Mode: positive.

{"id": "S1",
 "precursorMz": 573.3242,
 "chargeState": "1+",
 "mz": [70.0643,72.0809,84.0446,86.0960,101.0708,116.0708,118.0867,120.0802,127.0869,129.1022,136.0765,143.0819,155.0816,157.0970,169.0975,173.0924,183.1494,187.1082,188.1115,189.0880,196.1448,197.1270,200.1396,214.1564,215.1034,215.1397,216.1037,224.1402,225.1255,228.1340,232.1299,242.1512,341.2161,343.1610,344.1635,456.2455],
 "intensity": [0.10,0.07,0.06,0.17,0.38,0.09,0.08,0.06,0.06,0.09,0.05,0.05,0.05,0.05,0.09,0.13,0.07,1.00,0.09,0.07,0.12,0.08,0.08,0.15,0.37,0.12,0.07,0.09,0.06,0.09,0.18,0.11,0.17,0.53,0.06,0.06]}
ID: Ion C25H45N6O9+, likely [M+H]+ of C25H44N6O9; structure open. Class: Carboxylic acids and derivatives. Estimated probability 0.91. It comes off at 3.2 min.
Peaks:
m/z 456.2455 C20H34N5O7+
m/z 343.1610 C14H23N4O6+
m/z 232.1299 C9H18N3O4+
m/z 228.1340 C10H18N3O3+
m/z 224.1402 C11H18N3O2+
m/z 215.1397 C10H19N2O3+
m/z 200.1396 C9H18N3O2+
m/z 196.1448 C10H18N3O+
m/z 187.1082 C8H15N2O3+
m/z 183.1494 C10H19N2O+
m/z 173.0924 C7H13N2O3+
m/z 169.0975 C8H13N2O2+
m/z 157.0970 C7H13N2O2+
m/z 155.0816 C7H11N2O2+
m/z 143.0819 C6H11N2O2+
m/z 136.0765 C8H10NO+
m/z 129.1022 C6H13N2O+
m/z 127.0869 C6H11N2O+
m/z 120.0802 C8H10N+
m/z 118.0867 C5H12NO2+
m/z 116.0708 C5H10NO2+
m/z 101.0708 C4H9N2O+
m/z 86.0960 C5H12N+
m/z 84.0446 C4H6NO+
m/z 72.0809 C4H10N+
m/z 70.0643 C4H8N+
Possible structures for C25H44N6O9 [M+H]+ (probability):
CC(C)CC(NC(=O)C(CCC(N)=O)NC(=O)C(NC(=O)C(N)CC(=O)O)C(C)C)C(=O)NC(C(=O)O)C(C)C (in silico): 7%
CCC(C)C(NC(=O)C(CCC(N)=O)NC(=O)C(NC(=O)C(N)CC(=O)O)C(C)C)C(=O)NC(C(=O)O)C(C)C (in silico): 4%
other: 89%

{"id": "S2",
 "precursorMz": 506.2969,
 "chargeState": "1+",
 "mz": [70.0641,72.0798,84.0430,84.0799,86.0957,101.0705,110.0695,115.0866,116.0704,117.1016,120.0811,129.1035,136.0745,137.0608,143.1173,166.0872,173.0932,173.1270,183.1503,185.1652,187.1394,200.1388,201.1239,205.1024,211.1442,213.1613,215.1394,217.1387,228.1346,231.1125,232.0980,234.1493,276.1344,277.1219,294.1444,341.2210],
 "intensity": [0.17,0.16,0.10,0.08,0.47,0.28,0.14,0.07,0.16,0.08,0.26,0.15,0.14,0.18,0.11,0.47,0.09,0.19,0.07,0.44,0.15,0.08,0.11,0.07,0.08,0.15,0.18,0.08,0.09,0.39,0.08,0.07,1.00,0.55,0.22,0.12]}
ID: Ion C25H40N5O6+, likely [M+H]+ of C25H39N5O6; structure open. Class: Polypeptides. Estimated probability 0.97. It comes off at 3.2 min.
Peaks:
m/z 294.1444 C14H20N3O4+
m/z 277.1219 C19H17O2+
m/z 276.1344 C14H18N3O3+
m/z 234.1493 C14H20NO2+
m/z 232.0980 C13H14NO3+
m/z 231.1125 C13H15N2O2+
m/z 228.1346 C10H18N3O3+
m/z 215.1394 C10H19N2O3+
m/z 211.1442 C11H19N2O2+
m/z 201.1239 C9H17N2O3+
m/z 200.1388 C9H18N3O2+
m/z 185.1652 C10H21N2O+
m/z 166.0872 C9H12NO2+
m/z 143.1173 C7H15N2O+
m/z 137.0608 C8H9O2+
m/z 136.0745 C6H8N4+•
m/z 120.0811 C8H10N+
m/z 117.1016 C5H13N2O+
m/z 116.0704 C5H10NO2+
m/z 115.0866 C5H11N2O+
m/z 101.0705 C4H9N2O+
m/z 86.0957 C5H12N+
m/z 84.0799 C5H10N+
Possible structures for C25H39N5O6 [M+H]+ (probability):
CCC(C)C(N)C(=O)NC(C(=O)NC(CCC(N)=O)C(=O)NC(Cc1ccccc1)C(=O)O)C(C)C (in silico): 8%
CC(C)CC(N)C(=O)NC(C(=O)NC(CCC(N)=O)C(=O)NC(Cc1ccccc1)C(=O)O)C(C)C (in silico): 6%
other: 86%

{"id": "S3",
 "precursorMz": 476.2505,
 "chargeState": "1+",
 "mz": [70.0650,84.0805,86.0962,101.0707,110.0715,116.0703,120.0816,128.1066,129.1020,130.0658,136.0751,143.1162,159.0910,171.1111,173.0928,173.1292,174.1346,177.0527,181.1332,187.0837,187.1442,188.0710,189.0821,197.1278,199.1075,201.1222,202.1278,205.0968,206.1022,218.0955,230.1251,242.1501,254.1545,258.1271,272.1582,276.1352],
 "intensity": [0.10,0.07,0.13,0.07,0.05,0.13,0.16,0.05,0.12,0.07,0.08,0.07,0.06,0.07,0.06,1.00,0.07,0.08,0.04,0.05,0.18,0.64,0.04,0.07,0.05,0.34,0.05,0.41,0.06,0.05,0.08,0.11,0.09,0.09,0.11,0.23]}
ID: Ion C23H34N5O6+, likely [M+H]+ of C23H33N5O6; structure open. Class: Polypeptides. Estimated probability 0.96. It comes off at 3.1 min.
Peaks:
m/z 276.1352 C14H18N3O3+
m/z 258.1271 C19H16N+
m/z 254.1545 C17H20NO+
m/z 242.1501 C11H20N3O3+
m/z 230.1251 C8H16N5O3+
m/z 205.0968 C11H13N2O2+
m/z 199.1075 C9H15N2O3+
m/z 197.1278 C10H17N2O2+
m/z 188.0710 C11H10NO2+
m/z 187.1442 C9H19N2O2+
m/z 181.1332 C10H17N2O+
m/z 173.1292 C8H17N2O2+
m/z 173.0928 C7H13N2O3+
m/z 159.0910 C10H11N2+
m/z 136.0751 C8H10NO+
m/z 130.0658 C9H8N+
m/z 129.1020 C6H13N2O+
m/z 128.1066 C7H14NO+
m/z 120.0816 C8H10N+
m/z 116.0703 C5H10NO2+
m/z 110.0715 C5H8N3+
m/z 101.0707 C4H9N2O+
m/z 86.0962 C5H12N+
m/z 84.0805 C5H10N+
m/z 70.0650 C4H8N+
Possible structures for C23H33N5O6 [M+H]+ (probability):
CC(C)CC(NC(=O)C(N)CO)C(=O)NC(C)C(=O)NC(Cc1c[nH]c2ccccc12)C(=O)O (in silico): 8%
CCC(C)C(NC(=O)C(N)CO)C(=O)NC(C)C(=O)NC(Cc1c[nH]c2ccccc12)C(=O)O (in silico): 3%
other: 89%

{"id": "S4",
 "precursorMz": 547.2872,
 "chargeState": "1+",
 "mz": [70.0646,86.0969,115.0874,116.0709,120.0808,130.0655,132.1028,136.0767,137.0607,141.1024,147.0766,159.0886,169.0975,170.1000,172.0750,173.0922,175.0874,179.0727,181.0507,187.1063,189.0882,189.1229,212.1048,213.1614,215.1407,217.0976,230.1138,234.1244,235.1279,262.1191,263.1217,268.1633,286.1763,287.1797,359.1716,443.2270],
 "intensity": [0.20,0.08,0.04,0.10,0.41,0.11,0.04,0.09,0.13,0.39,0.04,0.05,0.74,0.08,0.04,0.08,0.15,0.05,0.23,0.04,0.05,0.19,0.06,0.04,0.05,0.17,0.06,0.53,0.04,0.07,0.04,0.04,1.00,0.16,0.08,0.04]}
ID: Ion C26H39N6O7+, likely [M+H]+ of C26H38N6O7; structure open. Estimated probability 0.91. It comes off at 3.3 min.
Peaks:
m/z 359.1716 C18H23N4O4+
m/z 286.1763 C13H24N3O4+
m/z 262.1191 C13H16N3O3+
m/z 234.1244 C12H16N3O2+
m/z 230.1138 C9H16N3O4+
m/z 217.0976 C12H13N2O2+
m/z 189.1229 C8H17N2O3+
m/z 189.0882 C8H9N6+
m/z 175.0874 C10H11N2O+
m/z 173.0922 C7H13N2O3+
m/z 172.0750 C11H10NO+
m/z 169.0975 C8H13N2O2+
m/z 159.0886 C5H11N4O2+
m/z 141.1024 C7H13N2O+
m/z 137.0607 C8H9O2+
m/z 136.0767 C8H10NO+
m/z 130.0655 C9H8N+
m/z 120.0808 C8H10N+
m/z 116.0709 C5H10NO2+
m/z 115.0874 C5H11N2O+
m/z 86.0969 C5H12N+
m/z 70.0646 C4H8N+
Possible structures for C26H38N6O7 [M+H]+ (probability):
CC(NC(=O)C1CCCN1C(=O)C(Cc1ccccc1)NC(=O)C(N)CC(N)=O)C(=O)NC(C(=O)O)C(C)C (in silico): 17%
other: 83%

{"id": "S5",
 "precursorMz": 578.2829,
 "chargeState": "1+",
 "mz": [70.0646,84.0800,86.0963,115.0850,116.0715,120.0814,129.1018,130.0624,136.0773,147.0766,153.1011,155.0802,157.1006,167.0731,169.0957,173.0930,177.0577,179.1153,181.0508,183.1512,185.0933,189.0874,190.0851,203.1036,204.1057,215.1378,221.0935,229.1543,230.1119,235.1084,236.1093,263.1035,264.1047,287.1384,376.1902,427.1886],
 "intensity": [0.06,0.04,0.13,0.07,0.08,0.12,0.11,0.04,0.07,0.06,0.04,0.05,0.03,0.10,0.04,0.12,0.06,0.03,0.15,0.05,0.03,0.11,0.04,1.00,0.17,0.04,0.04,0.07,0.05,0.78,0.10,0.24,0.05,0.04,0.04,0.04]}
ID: Ion C27H40N5O9+, likely [M+H]+ of C27H39N5O9; structure open. Class: Polypeptides. Estimated probability 0.95. It comes off at 3.3 min.
Peaks:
m/z 376.1902 C24H26NO3+
m/z 263.1035 C13H15N2O4+
m/z 235.1084 C12H15N2O3+
m/z 229.1543 C11H21N2O3+
m/z 203.1036 C8H15N2O4+
m/z 189.0874 C7H13N2O4+
m/z 173.0930 C7H13N2O3+
m/z 167.0731 C12H9N+•
m/z 147.0766 C5H11N2O3+
m/z 129.1018 C6H13N2O+
m/z 120.0814 C8H10N+
m/z 116.0715 C5H10NO2+
m/z 86.0963 C5H12N+
m/z 70.0646 C4H8N+
Possible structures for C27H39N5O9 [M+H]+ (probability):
CC(C)CC(NC(=O)C(Cc1ccccc1)NC(=O)C(N)CC(=O)O)C(=O)N1CCCC1C(=O)NC(CO)C(=O)O (in silico): 11%
CCC(C)C(NC(=O)C(Cc1ccccc1)NC(=O)C(N)CC(=O)O)C(=O)N1CCCC1C(=O)NC(CO)C(=O)O (in silico): 7%
other: 82%

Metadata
Organism: Acinonyx jubatus
Mass spectrometer: maXis
Extract: 50% methanol
Treatment: diet transition phase 3
Material: feces
Method: C18 UHPLC, maXis Q-TOF, positive mode
Project: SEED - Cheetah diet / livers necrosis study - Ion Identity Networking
Tags: cheetah, liver, diet, food, fecal
